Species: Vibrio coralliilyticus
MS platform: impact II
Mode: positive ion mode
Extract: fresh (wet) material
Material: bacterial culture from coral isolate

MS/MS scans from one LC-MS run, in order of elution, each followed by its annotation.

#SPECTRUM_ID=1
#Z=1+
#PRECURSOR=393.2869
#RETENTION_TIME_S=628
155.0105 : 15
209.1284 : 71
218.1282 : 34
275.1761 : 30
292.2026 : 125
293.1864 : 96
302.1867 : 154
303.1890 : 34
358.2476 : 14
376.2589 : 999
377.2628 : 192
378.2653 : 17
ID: Ion formula C21H37N4O3+; adduct and structure open. Likely class: Benzene and substituted derivatives.
Annotated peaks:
- 376.2589: C21H34N3O3+ (NH3 lost)
- 302.1867: C19H26O3+•
- 293.1864: C16H25N2O3+ (C5H12N2 lost)
- 292.2026: C16H26N3O2+ (C5H11NO lost)
- 209.1284: C11H17N2O2+ (C10H20N2O lost)

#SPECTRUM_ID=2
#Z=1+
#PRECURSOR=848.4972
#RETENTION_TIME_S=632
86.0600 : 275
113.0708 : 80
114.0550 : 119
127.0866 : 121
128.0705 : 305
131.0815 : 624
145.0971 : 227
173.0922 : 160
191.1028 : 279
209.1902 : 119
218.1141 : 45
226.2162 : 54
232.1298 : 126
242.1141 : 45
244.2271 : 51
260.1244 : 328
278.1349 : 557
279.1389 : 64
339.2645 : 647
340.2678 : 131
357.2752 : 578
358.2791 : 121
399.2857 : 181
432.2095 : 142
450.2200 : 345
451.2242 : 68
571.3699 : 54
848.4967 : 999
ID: C38H70N7O14+; most likely C38H69N7O14 as [M+H]+. No structure assigned.
Candidates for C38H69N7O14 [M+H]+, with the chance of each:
- CCCCCCCCCCCC(O)CC(=O)NC(CCCN(O)C(C)=O)C(=O)NC(CCCN(O)C(C)=O)C(=O)NC(CO)C(=O)NC(CCCN(O)C(C)=O)C(=O)O (in silico) 0.20
- none of these 0.80
Annotated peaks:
- 848.4967: precursor
- 432.2095: C17H30N5O8+
- 339.2645: C19H35N2O3+
- 244.2271: C14H30NO2+
- 226.2162: C14H28NO+
- 209.1902: C14H25O+
- 173.0922: C7H13N2O3+
- 145.0971: C6H13N2O2+
- 131.0815: C5H11N2O2+
- 128.0705: C6H10NO2+
- 127.0866: C6H11N2O+
- 114.0550: C5H8NO2+
- 113.0708: C5H9N2O+
- 86.0600: C4H8NO+

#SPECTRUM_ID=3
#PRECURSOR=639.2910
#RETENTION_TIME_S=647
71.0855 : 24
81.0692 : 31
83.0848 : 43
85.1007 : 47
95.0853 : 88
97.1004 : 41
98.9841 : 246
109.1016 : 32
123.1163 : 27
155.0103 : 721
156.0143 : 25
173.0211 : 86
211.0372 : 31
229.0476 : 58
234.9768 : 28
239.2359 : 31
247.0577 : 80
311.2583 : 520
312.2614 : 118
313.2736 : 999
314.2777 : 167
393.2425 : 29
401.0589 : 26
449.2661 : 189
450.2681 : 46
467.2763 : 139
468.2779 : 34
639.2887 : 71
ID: No confident match or formula.

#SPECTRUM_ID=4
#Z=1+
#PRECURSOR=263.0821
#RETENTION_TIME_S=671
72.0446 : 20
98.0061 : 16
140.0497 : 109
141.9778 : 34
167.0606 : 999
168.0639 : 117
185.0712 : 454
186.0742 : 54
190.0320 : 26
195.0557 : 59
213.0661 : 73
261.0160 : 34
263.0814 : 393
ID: Ion formula C16H11N2O2+; adduct and structure open.
Annotated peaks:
- 263.0814: precursor
- 213.0661: C12H9N2O2+ (C4H2 lost)
- 195.0557: C12H7N2O+ (C4H4O lost)
- 167.0606: C11H7N2+ (C5H4O2 lost)
- 140.0497: C10H6N+ (C6H5NO2 lost)

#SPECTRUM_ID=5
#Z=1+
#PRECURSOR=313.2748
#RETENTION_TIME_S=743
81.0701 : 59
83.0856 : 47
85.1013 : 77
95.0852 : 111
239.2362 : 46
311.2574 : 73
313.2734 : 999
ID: Ion formula C19H37O3+; adduct and structure open.
Annotated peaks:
- 313.2734: precursor
- 239.2362: C16H31O+ (C3H6O2 lost)
- 95.0852: C7H11+
- 85.1013: C6H13+
- 83.0856: C6H11+
- 81.0701: C6H9+

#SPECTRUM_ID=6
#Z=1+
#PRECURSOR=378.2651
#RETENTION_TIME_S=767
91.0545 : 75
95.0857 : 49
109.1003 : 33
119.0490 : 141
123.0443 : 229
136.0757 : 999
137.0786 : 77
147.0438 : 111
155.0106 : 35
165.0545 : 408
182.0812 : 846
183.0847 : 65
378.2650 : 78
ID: C22H35NO4, seen as [M+H]+. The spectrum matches Tyr-C13:0, CCCCCCCCCCCCC(=O)NC(Cc1ccc(O)cc1)C(=O)O (MSI level 2). The spectrum does not place double bonds or branches.
Annotated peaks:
- 378.2650: precursor
- 182.0812: C9H12NO3+ (C13H24O lost)
- 165.0545: C9H9O3+
- 147.0438: C9H7O2+
- 136.0757: C8H10NO+
- 123.0443: C7H7O2+
- 119.0490: C8H7O+
- 109.1003: C8H13+
- 95.0857: C7H11+
- 91.0545: C7H7+

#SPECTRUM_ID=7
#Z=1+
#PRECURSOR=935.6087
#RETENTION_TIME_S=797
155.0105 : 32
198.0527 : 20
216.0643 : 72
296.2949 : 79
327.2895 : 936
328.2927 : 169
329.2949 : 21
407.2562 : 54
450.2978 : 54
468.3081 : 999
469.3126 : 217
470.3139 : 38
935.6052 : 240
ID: Ion formula C44H93N2O14P2+; adduct and structure open. Likely class: Glycerophospholipids.
Annotated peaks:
- 935.6052: precursor
- 468.3081: C22H47NO7P+
- 450.2978: C22H45NO6P+
- 327.2895: C20H39O3+
- 296.2949: C19H38NO+

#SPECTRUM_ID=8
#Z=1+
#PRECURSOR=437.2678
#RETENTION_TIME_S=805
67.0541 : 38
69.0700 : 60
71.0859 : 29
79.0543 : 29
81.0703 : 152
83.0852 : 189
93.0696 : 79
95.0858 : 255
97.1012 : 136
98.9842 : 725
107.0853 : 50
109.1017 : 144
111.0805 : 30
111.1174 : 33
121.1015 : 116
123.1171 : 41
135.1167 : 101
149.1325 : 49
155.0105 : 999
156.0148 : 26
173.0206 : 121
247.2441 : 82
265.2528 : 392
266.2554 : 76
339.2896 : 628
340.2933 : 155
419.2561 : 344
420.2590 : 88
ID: [M+H]+ of LPA 18:1, C21H41O7P; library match, given at the level the spectrum supports.
Annotated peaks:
- 339.2896: C21H39O3+ (H3PO4 lost)
- 265.2528: C18H33O+ (C3H9O6P lost)
- 173.0206: C3H10O6P+
- 155.0105: C3H8O5P+
- 149.1325: C11H17+
- 135.1167: C10H15+
- 123.1171: C9H15+
- 121.1015: C9H13+
- 111.1174: C8H15+
- 111.0805: C7H11O+
- 109.1017: C8H13+
- 107.0853: C8H11+
- 98.9842: H4O4P+
- 97.1012: C7H13+
- 95.0858: C7H11+
- 93.0696: C7H9+
- 83.0852: C6H11+
- 81.0703: C6H9+

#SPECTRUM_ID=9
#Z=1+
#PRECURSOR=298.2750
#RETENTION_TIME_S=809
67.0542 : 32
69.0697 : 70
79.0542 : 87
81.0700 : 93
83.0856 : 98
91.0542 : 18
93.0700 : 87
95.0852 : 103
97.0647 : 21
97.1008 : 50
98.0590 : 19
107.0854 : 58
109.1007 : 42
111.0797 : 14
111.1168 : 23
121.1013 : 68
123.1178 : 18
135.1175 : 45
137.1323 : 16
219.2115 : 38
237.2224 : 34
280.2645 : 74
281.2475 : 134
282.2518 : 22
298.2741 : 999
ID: Ion formula C18H36NO2+; adduct and structure open.
Annotated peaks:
- 298.2741: precursor
- 281.2475: C18H33O2+ (NH3 lost)
- 219.2115: C16H27+ (C2H9NO2 lost)
- 137.1323: C10H17+ (C8H19NO2 lost)
- 135.1175: C10H15+ (C8H21NO2 lost)
- 121.1013: C9H13+ (C9H23NO2 lost)
- 111.1168: C8H15+ (C10H21NO2 lost)
- 111.0797: C7H11O+ (C11H25NO lost)
- 109.1007: C8H13+ (C10H23NO2 lost)
- 107.0854: C8H11+ (C10H25NO2 lost)
- 97.1008: C7H13+
- 97.0647: C6H9O+
- 95.0852: C7H11+
- 93.0700: C7H9+
- 91.0542: C7H7+
- 83.0856: C6H11+
- 81.0700: C6H9+
- 79.0542: C6H7+
- 69.0697: C5H9+
- 67.0542: C5H7+

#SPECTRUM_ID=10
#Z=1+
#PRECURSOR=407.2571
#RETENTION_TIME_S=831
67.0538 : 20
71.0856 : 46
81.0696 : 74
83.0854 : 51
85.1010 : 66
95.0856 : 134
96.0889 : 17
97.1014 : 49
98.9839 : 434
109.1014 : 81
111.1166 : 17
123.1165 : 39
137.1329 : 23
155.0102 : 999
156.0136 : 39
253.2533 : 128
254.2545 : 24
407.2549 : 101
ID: Ion formula C20H40O6P+; adduct and structure open. Likely class: Glycerophospholipids.
Annotated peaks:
- 407.2549: precursor
- 253.2533: C17H33O+ (C3H7O5P lost)
- 155.0102: C3H8O5P+
- 109.1014: C8H13+
- 98.9839: H4O4P+
- 97.1014: C7H13+
- 95.0856: C7H11+
- 85.1010: C6H13+
- 83.0854: C6H11+
- 81.0696: C6H9+
- 71.0856: C5H11+

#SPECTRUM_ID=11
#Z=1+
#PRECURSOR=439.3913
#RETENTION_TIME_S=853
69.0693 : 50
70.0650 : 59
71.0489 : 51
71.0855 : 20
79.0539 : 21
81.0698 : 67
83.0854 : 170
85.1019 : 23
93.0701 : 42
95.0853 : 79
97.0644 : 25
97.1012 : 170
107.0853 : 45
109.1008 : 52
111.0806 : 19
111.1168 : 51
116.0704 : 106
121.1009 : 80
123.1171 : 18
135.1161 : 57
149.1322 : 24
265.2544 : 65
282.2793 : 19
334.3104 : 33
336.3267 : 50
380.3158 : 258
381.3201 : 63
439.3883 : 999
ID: Ion formula C26H51N2O3+; adduct and structure open.
Annotated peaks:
- 439.3883: precursor
- 380.3158: C23H42NO3+ (C3H9N lost)
- 336.3267: C22H42NO+ (C4H9NO2 lost)
- 334.3104: C22H40NO+ (C4H11NO2 lost)
- 282.2793: C18H36NO+ (C8H15NO2 lost)
- 149.1322: C11H17+
- 135.1161: C10H15+
- 123.1171: C9H15+
- 121.1009: C9H13+
- 116.0704: C5H10NO2+
- 111.1168: C8H15+
- 111.0806: C7H11O+
- 109.1008: C8H13+
- 107.0853: C8H11+
- 97.1012: C7H13+
- 97.0644: C6H9O+
- 95.0853: C7H11+
- 93.0701: C7H9+
- 85.1019: C6H13+
- 83.0854: C6H11+
- 81.0698: C6H9+
- 79.0539: C6H7+
- 71.0855: C5H11+
- 71.0489: C4H7O+
- 70.0650: C4H8N+
- 69.0693: C5H9+

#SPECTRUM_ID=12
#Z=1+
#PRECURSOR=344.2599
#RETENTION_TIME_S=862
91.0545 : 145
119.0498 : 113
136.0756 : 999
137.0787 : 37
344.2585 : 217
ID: Ion formula C22H34NO2+; adduct and structure open.
Annotated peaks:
- 344.2585: precursor
- 136.0756: C8H10NO+
- 119.0498: C8H7O+
- 91.0545: C7H7+

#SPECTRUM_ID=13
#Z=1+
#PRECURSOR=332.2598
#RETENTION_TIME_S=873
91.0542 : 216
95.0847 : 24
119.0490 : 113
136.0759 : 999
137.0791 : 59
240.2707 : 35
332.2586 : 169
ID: Ion formula C21H34NO2+; adduct and structure open.
Candidates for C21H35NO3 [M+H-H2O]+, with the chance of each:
- CCCCCCCCCCCCC(=O)NCC(O)c1ccc(O)cc1 (in silico) 0.12
- none of these 0.88
Annotated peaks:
- 332.2586: precursor
- 136.0759: C8H10NO+ (C13H24O lost)
- 119.0490: C8H7O+
- 91.0542: C7H7+

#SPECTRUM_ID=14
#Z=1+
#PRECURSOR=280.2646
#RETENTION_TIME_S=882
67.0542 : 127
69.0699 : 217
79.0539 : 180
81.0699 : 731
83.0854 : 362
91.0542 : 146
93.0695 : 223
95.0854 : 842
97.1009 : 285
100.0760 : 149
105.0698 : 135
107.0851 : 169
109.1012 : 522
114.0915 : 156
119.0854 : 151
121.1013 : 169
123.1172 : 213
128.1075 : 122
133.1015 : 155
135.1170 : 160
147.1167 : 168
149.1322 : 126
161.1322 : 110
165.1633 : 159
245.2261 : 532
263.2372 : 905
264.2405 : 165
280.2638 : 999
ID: Ion formula C18H34NO+; adduct and structure open. Likely class: Fatty Acyls.
Annotated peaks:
- 280.2638: precursor
- 263.2372: C18H31O+ (NH3 lost)
- 245.2261: C18H29+ (H2O + NH3 lost)
- 165.1633: C12H21+ (C6H13NO lost)
- 149.1322: C11H17+ (C7H17NO lost)
- 147.1167: C11H15+ (C7H19NO lost)
- 135.1170: C10H15+ (C8H19NO lost)
- 133.1015: C10H13+ (C8H21NO lost)
- 128.1075: C7H14NO+ (C11H20 lost)
- 123.1172: C9H15+ (C9H19NO lost)
- 121.1013: C9H13+ (C9H21NO lost)
- 119.0854: C9H11+ (C9H23NO lost)
- 114.0915: C6H12NO+ (C12H22 lost)
- 109.1012: C8H13+ (C10H21NO lost)
- 107.0851: C8H11+ (C10H23NO lost)
- 105.0698: C8H9+ (C10H25NO lost)
- 100.0760: C5H10NO+ (C13H24 lost)
- 97.1009: C7H13+ (C11H21NO lost)
- 95.0854: C7H11+ (C11H23NO lost)
- 93.0695: C7H9+ (C11H25NO lost)
- 91.0542: C7H7+ (C11H27NO lost)
- 83.0854: C6H11+ (C12H23NO lost)
- 81.0699: C6H9+ (C12H25NO lost)
- 79.0539: C6H7+
- 69.0699: C5H9+
- 67.0542: C5H7+

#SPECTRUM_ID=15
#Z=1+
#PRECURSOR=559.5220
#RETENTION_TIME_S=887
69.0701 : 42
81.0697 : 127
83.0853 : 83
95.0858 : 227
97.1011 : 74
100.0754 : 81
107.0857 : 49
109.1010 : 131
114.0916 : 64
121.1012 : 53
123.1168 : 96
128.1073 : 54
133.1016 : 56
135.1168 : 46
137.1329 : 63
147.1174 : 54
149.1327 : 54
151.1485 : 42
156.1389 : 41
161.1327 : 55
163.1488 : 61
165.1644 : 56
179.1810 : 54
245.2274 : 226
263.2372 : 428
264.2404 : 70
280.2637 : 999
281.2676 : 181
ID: Ion formula C36H67N2O2+; adduct and structure open.
Annotated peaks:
- 280.2637: C18H34NO+
- 263.2372: C18H31O+
- 165.1644: C12H21+
- 163.1488: C12H19+
- 161.1327: C12H17+
- 156.1389: C9H18NO+
- 151.1485: C11H19+
- 149.1327: C11H17+
- 147.1174: C11H15+
- 137.1329: C10H17+
- 135.1168: C10H15+
- 133.1016: C10H13+
- 128.1073: C7H14NO+
- 123.1168: C9H15+
- 121.1012: C9H13+
- 114.0916: C6H12NO+
- 109.1010: C8H13+
- 107.0857: C8H11+
- 100.0754: C5H10NO+
- 97.1011: C7H13+
- 95.0858: C7H11+
- 83.0853: C6H11+
- 81.0697: C6H9+
- 69.0701: C5H9+

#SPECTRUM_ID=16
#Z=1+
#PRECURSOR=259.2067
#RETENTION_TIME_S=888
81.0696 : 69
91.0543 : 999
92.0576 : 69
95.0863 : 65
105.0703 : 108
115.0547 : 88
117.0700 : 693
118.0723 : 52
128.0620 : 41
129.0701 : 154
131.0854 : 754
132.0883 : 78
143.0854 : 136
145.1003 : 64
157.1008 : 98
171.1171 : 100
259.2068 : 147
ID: Ion formula C18H27O+; adduct and structure open.
Annotated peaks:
- 259.2068: precursor
- 171.1171: C13H15+ (C5H12O lost)
- 157.1008: C12H13+ (C6H14O lost)
- 145.1003: C11H13+ (C7H14O lost)
- 143.0854: C11H11+ (C7H16O lost)
- 131.0854: C10H11+ (C8H16O lost)
- 129.0701: C10H9+ (C8H18O lost)
- 117.0700: C9H9+ (C9H18O lost)
- 115.0547: C9H7+ (C9H20O lost)
- 105.0703: C8H9+ (C10H18O lost)
- 95.0863: C7H11+ (C11H16O lost)
- 91.0543: C7H7+ (C11H20O lost)
- 81.0696: C6H9+ (C12H18O lost)

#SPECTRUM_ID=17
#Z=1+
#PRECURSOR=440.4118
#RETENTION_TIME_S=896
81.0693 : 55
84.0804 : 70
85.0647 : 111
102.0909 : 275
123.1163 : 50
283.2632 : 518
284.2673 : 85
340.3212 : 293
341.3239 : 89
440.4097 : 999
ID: C27H54NO3+; most likely C27H53NO3 as [M+H]+. No structure assigned. Likely class: Fatty Acyls.
Candidates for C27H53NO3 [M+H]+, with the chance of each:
- CCCCCCCCCCCCCCCC(=O)OCCN1C(C)(C)CC(O)CC1(C)C (in silico) 0.21
- none of these 0.79
Annotated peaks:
- 440.4097: precursor
- 340.3212: C21H42NO2+ (C6H12O lost)
- 283.2632: C18H35O2+ (C9H19NO lost)
- 123.1163: C9H15+
- 102.0909: C5H12NO+
- 85.0647: C5H9O+
- 84.0804: C5H10N+
- 81.0693: C6H9+

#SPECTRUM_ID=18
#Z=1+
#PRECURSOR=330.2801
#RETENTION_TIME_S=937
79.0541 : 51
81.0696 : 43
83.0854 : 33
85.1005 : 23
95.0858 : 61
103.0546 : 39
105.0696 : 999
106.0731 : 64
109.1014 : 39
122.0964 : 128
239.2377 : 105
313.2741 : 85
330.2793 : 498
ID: Ion formula C22H36NO+; adduct and structure open.
Annotated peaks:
- 330.2793: precursor
- 239.2377: C16H31O+ (C6H5N lost)
- 122.0964: C8H12N+
- 105.0696: C8H9+
- 95.0858: C7H11+
- 81.0696: C6H9+
- 79.0541: C6H7+

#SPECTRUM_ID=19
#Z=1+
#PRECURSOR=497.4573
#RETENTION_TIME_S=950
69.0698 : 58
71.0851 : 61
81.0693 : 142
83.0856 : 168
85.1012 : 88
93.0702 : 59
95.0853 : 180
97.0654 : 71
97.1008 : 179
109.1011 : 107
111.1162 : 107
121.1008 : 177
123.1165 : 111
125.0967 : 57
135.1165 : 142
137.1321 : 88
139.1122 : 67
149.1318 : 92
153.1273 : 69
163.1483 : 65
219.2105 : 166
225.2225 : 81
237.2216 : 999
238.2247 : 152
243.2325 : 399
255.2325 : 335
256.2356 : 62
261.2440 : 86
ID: Ion formula C31H61O4+; adduct and structure open.
Annotated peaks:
- 255.2325: C16H31O2+
- 243.2325: C15H31O2+
- 237.2216: C16H29O+
- 219.2105: C16H27+
- 163.1483: C12H19+
- 153.1273: C10H17O+
- 149.1318: C11H17+
- 139.1122: C9H15O+
- 137.1321: C10H17+
- 135.1165: C10H15+
- 125.0967: C8H13O+
- 123.1165: C9H15+
- 121.1008: C9H13+
- 111.1162: C8H15+
- 109.1011: C8H13+
- 97.1008: C7H13+
- 97.0654: C6H9O+
- 95.0853: C7H11+
- 93.0702: C7H9+
- 85.1012: C6H13+
- 83.0856: C6H11+
- 81.0693: C6H9+
- 71.0851: C5H11+
- 69.0698: C5H9+

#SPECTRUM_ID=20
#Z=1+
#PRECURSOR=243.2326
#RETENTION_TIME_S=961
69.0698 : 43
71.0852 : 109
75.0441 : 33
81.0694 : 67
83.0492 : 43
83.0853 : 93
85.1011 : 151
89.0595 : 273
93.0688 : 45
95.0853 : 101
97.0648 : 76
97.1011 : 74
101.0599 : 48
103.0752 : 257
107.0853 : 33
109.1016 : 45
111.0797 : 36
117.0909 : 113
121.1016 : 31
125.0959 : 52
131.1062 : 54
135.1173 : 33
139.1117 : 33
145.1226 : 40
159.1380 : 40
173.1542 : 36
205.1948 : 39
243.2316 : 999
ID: Ion formula C15H31O2+; adduct and structure open. Likely class: Fatty Acyls.
Annotated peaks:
- 243.2316: precursor
- 173.1542: C10H21O2+ (C5H10 lost)
- 159.1380: C9H19O2+ (C6H12 lost)
- 145.1226: C8H17O2+ (C7H14 lost)
- 131.1062: C7H15O2+ (C8H16 lost)
- 125.0959: C8H13O+ (C7H18O lost)
- 121.1016: C9H13+ (C6H18O2 lost)
- 117.0909: C6H13O2+ (C9H18 lost)
- 111.0797: C7H11O+ (C8H20O lost)
- 109.1016: C8H13+ (C7H18O2 lost)
- 107.0853: C8H11+ (C7H20O2 lost)
- 103.0752: C5H11O2+ (C10H20 lost)
- 101.0599: C5H9O2+ (C10H22 lost)
- 97.1011: C7H13+ (C8H18O2 lost)
- 97.0648: C6H9O+ (C9H22O lost)
- 95.0853: C7H11+ (C8H20O2 lost)
- 85.1011: C6H13+ (C9H18O2 lost)
- 83.0853: C6H11+ (C9H20O2 lost)
- 83.0492: C5H7O+ (C10H24O lost)
- 81.0694: C6H9+ (C9H22O2 lost)
- 75.0441: C3H7O2+ (C12H24 lost)
- 71.0852: C5H11+ (C10H20O2 lost)
- 69.0698: C5H9+ (C10H22O2 lost)

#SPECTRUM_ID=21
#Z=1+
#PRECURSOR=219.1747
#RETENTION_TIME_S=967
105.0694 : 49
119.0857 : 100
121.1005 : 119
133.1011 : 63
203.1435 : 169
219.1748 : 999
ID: Ion formula C15H23O+; adduct and structure open.
Annotated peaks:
- 219.1748: precursor
- 203.1435: C14H19O+ (CH4 lost)
- 133.1011: C10H13+ (C5H10O lost)
- 121.1005: C9H13+ (C6H10O lost)
- 119.0857: C9H11+ (C6H12O lost)
- 105.0694: C8H9+ (C7H14O lost)

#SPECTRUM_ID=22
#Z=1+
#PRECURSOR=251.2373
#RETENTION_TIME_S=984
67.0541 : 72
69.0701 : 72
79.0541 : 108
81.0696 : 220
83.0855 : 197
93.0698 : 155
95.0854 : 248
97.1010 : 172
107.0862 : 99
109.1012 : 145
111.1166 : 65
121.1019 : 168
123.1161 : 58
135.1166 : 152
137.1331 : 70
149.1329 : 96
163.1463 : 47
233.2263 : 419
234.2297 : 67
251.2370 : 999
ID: Ion formula C17H31O+; adduct and structure open.
Annotated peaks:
- 251.2370: precursor
- 233.2263: C17H29+ (H2O lost)
- 149.1329: C11H17+ (C6H14O lost)
- 137.1331: C10H17+ (C7H14O lost)
- 135.1166: C10H15+ (C7H16O lost)
- 123.1161: C9H15+ (C8H16O lost)
- 121.1019: C9H13+ (C8H18O lost)
- 111.1166: C8H15+ (C9H16O lost)
- 109.1012: C8H13+ (C9H18O lost)
- 107.0862: C8H11+ (C9H20O lost)
- 97.1010: C7H13+ (C10H18O lost)
- 95.0854: C7H11+ (C10H20O lost)
- 93.0698: C7H9+ (C10H22O lost)
- 83.0855: C6H11+ (C11H20O lost)
- 81.0696: C6H9+ (C11H22O lost)
- 79.0541: C6H7+ (C11H24O lost)
- 69.0701: C5H9+ (C12H22O lost)
- 67.0541: C5H7+ (C12H24O lost)
